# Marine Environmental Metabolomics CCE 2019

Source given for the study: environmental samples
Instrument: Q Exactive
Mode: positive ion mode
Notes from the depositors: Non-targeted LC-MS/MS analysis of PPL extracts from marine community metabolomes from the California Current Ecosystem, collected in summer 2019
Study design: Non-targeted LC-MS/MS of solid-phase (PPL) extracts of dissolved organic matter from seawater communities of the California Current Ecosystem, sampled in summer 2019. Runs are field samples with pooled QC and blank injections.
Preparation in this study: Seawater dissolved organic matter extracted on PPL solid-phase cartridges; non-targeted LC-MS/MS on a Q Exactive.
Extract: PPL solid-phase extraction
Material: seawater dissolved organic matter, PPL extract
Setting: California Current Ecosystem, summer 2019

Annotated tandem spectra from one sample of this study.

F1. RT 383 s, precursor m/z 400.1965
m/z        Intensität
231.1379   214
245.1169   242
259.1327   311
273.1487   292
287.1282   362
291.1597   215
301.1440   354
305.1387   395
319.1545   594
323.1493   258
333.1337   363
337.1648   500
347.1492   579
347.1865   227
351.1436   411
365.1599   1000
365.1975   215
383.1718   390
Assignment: C19H30NO8+; most likely C19H26O8 as [M+NH4]+. No structure assigned. (p = 0.98)

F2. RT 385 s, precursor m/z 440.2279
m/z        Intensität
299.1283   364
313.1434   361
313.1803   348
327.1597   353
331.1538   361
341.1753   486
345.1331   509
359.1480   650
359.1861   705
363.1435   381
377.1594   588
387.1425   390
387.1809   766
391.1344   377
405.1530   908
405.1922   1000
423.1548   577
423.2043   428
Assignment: C22H34NO8+; most likely C22H30O8 as [M+NH4]+. No structure assigned. (p = 0.94)

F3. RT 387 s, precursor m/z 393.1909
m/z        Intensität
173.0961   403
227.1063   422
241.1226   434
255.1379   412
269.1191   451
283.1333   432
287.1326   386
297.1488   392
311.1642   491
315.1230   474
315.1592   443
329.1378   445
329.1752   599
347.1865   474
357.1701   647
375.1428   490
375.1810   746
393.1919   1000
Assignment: Composition C21H29O7+; not identified further. (p = 1.00)

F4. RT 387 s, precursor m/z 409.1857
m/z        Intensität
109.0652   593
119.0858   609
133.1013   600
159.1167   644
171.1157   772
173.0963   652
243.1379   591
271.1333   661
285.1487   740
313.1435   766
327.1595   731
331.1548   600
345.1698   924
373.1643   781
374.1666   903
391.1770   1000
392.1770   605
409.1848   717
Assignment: C21H29O8+; most likely C21H28O8 as [M+H]+. No structure assigned. (p = 0.94)

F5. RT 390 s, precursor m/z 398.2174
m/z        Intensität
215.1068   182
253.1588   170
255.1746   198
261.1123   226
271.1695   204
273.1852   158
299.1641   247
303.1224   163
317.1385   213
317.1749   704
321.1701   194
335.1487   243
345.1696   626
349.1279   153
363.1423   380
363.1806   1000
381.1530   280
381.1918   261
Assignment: C20H32NO7+; most likely C20H28O7 as [M+NH4]+. No structure assigned. (p = 0.99)

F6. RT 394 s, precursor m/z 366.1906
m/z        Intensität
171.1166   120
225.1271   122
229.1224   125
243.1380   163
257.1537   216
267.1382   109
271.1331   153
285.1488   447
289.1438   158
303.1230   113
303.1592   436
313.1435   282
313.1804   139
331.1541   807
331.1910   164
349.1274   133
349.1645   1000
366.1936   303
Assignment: Composition C19H28NO6+; not identified further. (p = 1.00)

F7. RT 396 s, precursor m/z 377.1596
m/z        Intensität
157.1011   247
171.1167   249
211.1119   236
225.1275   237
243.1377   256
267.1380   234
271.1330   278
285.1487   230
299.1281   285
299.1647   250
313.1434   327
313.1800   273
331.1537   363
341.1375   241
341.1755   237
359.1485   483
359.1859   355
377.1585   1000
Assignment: Composition C20H25O7+; not identified further. (p = 1.00)

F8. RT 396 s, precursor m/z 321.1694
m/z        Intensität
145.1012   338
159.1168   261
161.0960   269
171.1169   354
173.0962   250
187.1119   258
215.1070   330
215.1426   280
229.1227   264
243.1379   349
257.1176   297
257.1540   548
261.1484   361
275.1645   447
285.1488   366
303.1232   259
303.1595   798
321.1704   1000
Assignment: Composition C18H25O5+; not identified further. (p = 1.00)

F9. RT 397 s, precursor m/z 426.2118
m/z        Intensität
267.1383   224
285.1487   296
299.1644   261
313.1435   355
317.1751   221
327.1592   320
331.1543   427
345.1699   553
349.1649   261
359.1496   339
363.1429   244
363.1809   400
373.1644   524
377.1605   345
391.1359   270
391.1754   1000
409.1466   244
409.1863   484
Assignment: C21H32NO8+; most likely C21H28O8 as [M+NH4]+. No structure assigned. (p = 0.96)

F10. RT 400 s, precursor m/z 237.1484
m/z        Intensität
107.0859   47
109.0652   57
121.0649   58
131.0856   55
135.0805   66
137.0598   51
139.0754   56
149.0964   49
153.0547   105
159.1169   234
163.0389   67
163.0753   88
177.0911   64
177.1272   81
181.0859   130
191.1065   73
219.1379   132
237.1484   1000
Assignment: C14H21O3+; most likely C14H20O3 as [M+H]+. No structure assigned. (p = 0.89)

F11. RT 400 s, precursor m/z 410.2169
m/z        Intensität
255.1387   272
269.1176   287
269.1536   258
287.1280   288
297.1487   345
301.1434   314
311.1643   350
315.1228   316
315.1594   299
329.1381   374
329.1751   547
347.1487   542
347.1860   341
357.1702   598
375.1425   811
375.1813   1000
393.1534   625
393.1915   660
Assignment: C21H32NO7+; most likely C21H28O7 as [M+NH4]+. No structure assigned. (p = 0.97)

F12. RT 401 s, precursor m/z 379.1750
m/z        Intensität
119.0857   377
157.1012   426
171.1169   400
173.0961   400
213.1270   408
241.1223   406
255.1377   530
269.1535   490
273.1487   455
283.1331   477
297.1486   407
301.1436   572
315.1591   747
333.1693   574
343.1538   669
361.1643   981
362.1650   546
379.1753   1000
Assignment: Composition C20H27O7+; not identified further. (p = 1.00)

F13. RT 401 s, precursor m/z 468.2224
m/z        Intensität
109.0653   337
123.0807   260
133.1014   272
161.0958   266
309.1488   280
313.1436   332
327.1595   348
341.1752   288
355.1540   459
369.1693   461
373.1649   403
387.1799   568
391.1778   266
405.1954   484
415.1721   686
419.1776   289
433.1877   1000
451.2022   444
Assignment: C23H34NO9+; most likely C23H30O9 as [M+NH4]+. No structure assigned. (p = 0.95)

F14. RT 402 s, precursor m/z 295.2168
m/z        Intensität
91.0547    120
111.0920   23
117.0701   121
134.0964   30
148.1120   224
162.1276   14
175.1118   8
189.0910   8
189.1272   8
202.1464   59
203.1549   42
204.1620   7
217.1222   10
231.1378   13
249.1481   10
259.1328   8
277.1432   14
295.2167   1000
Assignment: Composition C20H27N2+; not identified further. (p = 1.00)

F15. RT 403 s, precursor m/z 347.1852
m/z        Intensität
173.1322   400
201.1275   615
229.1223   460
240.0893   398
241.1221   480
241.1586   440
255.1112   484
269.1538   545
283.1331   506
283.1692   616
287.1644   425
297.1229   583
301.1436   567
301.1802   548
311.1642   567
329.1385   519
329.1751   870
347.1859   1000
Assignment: Composition C20H27O5+; not identified further. (p = 1.00)

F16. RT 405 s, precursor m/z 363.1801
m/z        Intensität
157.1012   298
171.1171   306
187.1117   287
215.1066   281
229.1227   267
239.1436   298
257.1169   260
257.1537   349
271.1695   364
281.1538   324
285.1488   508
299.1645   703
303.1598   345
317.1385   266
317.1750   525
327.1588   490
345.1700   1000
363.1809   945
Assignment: Composition C20H27O6+; not identified further. (p = 1.00)

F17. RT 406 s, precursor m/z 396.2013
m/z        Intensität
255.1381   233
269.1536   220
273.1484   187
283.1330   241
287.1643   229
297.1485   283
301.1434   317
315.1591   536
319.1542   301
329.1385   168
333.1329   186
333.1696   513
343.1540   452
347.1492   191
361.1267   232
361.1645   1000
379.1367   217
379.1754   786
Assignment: C20H30NO7+; most likely C20H26O7 as [M+NH4]+. No structure assigned. (p = 0.99)

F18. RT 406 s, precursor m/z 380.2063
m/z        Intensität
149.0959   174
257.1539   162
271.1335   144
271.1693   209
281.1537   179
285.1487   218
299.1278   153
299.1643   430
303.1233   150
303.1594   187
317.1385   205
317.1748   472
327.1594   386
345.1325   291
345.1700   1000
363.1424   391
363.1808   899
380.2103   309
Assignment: Composition C20H30NO6+; not identified further. (p = 1.00)

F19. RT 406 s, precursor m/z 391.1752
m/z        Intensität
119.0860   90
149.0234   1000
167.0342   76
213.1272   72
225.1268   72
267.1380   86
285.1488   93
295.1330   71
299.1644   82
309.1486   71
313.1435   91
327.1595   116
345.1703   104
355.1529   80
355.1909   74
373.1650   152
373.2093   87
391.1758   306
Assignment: Composition C21H27O7+; not identified further. (p = 0.99)

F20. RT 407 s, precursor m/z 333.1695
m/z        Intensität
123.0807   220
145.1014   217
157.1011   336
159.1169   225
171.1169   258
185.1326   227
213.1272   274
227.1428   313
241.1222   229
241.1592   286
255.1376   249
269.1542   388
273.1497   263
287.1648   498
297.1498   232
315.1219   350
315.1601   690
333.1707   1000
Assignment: Composition C19H25O5+; not identified further. (p = 1.00)

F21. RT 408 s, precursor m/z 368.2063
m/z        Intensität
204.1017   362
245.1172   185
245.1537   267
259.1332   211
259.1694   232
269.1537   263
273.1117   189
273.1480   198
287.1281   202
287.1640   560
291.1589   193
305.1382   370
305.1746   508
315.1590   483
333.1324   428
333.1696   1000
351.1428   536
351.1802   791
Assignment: Composition C19H30NO6+; not identified further. (p = 1.00)

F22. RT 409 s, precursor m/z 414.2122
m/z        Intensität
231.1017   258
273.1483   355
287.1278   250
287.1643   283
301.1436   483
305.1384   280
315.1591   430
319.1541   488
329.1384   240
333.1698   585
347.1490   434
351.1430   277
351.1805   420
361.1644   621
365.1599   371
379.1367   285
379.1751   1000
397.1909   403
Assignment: C20H32NO8+; most likely C20H28O8 as [M+NH4]+. No structure assigned. (p = 0.97)

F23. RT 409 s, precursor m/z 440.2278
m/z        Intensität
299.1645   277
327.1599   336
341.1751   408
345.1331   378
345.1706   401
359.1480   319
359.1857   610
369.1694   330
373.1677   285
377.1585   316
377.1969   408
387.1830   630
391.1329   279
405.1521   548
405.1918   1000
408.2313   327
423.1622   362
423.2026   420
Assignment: C22H34NO8+; most likely C22H30O8 as [M+NH4]+. No structure assigned. (p = 0.96)

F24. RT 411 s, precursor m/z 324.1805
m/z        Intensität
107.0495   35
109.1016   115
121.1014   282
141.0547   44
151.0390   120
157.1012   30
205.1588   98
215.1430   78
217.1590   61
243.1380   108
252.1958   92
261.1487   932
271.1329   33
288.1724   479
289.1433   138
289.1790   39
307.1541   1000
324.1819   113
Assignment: C17H26NO5+; most likely C17H22O5 as [M+NH4]+. No structure assigned. (p = 0.97)

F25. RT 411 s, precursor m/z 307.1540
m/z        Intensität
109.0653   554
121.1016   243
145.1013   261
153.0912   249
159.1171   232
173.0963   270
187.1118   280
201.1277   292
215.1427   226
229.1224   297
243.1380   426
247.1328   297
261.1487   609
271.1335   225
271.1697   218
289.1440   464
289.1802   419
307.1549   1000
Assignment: Composition C17H23O5+; not identified further. (p = 1.00)

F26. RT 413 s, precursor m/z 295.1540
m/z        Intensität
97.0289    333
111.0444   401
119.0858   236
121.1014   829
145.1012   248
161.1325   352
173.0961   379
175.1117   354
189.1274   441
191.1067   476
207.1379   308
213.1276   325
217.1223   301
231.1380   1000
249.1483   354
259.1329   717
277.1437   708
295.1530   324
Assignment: C16H23O5+; most likely C16H22O5 as [M+H]+. No structure assigned. (p = 0.95)

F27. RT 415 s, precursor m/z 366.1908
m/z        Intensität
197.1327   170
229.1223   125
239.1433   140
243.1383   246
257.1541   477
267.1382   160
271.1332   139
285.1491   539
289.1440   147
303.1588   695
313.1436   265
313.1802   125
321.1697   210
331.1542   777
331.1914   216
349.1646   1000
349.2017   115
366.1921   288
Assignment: C19H28NO6+; most likely C19H24O6 as [M+NH4]+. No structure assigned. (p = 0.98)

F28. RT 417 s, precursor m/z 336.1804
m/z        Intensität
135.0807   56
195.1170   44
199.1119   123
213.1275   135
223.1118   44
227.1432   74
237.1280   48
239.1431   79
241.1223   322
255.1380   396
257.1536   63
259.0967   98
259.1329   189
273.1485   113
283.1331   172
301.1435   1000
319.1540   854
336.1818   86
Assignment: C18H26NO5+; most likely C18H22O5 as [M+NH4]+. No structure assigned. (p = 0.99)

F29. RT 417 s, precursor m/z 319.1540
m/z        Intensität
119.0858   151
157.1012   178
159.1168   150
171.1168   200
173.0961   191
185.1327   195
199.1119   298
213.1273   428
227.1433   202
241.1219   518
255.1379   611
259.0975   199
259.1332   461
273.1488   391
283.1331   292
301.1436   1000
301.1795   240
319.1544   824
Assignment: Composition C18H23O5+; not identified further. (p = 1.00)
